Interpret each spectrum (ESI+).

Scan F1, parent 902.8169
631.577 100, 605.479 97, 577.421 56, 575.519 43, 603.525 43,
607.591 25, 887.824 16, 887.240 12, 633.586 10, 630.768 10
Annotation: The ion is C57H108NO6+. Likely class: Glycerolipids. (p = 1.00). Observed at 1649 s.
Fragment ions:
633.586: C41H77O4+
605.479: C37H65O6+

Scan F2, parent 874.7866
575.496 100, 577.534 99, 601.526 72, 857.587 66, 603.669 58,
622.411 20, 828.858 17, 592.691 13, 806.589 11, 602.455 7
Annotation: The ion is C55H104NO6+. Likely class: Glycerolipids. (p = 0.96). Observed at 1692 s.

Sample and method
Sample origin: Mus musculus
Instrument: LTQ-FT Thermo Scientific
Treatment: fed normal chow diet
Material: hepatocyte lipid droplets
Genotype: wild type
Method: phospholipid positive mode LC-MS, FT-ICR
Data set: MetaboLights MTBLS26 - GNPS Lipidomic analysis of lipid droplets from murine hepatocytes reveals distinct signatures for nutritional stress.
